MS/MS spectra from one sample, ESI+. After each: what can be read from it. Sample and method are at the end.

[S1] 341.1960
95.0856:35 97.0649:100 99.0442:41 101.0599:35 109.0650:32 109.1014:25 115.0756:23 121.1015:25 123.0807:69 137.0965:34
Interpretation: Best ion formula, uncertain: C18H29O6+. Confidence 0.80. Retention 223 s.
Peak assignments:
95.0856 C7H11+
97.0649 C6H9O+
99.0442 C5H7O2+
101.0599 C5H9O2+
109.0650 C7H9O+
109.1014 C8H13+
115.0756 C6H11O2+

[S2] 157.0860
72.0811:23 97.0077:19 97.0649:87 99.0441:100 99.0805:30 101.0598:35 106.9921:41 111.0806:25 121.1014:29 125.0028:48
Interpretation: Composition C8H13O3+; not identified further. Confidence 0.97. Retention 190 s.
Peak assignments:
97.0649 C6H9O+ (C2H4O2 lost)
99.0441 C5H7O2+ (C3H6O lost)
99.0805 C6H11O+ (C2H2O2 lost)
101.0598 C5H9O2+ (C3H4O lost)
111.0806 C7H11O+ (CH2O2 lost)

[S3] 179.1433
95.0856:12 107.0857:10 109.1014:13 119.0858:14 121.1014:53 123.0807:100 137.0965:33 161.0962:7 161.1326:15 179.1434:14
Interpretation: Composition C12H19O+; not identified further. Confidence 1.00. Retention 227 s.
Peak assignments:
95.0856 C7H11+ (C5H8O lost)
107.0857 C8H11+ (C4H8O lost)
109.1014 C8H13+ (C4H6O lost)
119.0858 C9H11+ (C3H8O lost)
161.1326 C12H17+ (H2O lost)
179.1434 C12H19O+ (precursor)

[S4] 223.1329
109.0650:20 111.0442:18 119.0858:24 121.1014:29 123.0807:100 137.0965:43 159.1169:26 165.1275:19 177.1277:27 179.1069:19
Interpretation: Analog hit: 1,2-Dihydro-alpha-santonin | CC1=C2C3OC(=O)C(C)C3CCC2(C)CCC1=O | [M+H]+ | delta -26.0157 | -C2H2. So [M+H]+ of C13H18O3. The scaffold is a hypothesis. Retention 211 s.
Peak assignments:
109.0650 C7H9O+
119.0858 C9H11+
159.1169 C12H15+ (CH2O2 + H2O lost)
165.1275 C11H17O+ (C2H2O2 lost)
177.1277 C12H17O+ (CH2O2 lost)

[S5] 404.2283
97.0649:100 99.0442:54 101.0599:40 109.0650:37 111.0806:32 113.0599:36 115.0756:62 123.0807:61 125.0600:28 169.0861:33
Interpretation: Composition C19H34NO8+; not identified further. Confidence 0.92. Retention 203 s.
Peak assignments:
97.0649 C6H9O+
99.0442 C5H7O2+
101.0599 C5H9O2+
109.0650 C7H9O+
111.0806 C7H11O+
113.0599 C6H9O2+
115.0756 C6H11O2+
125.0600 C7H9O2+
169.0861 C9H13O3+

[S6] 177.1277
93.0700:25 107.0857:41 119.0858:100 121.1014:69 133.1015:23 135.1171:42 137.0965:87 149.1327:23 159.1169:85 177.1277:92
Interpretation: Composition C12H17O+; not identified further. Confidence 1.00. Retention 216 s.
Peak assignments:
93.0700 C7H9+ (C5H8O lost)
107.0857 C8H11+ (C4H6O lost)
119.0858 C9H11+ (C3H6O lost)
133.1015 C10H13+ (C2H4O lost)
135.1171 C10H15+ (C2H2O lost)
149.1327 C11H17+ (CO lost)
159.1169 C12H15+ (H2O lost)
177.1277 C12H17O+ (precursor)

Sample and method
Sample origin: Mus musculus
Acquired on: Q Exactive
Material: feces
Treatment: mono-colonized with Bacteroides uniformis
Study: Mono-Colonized GF Reporter Mice
Tags: Germ-free, Mouse
MassIVE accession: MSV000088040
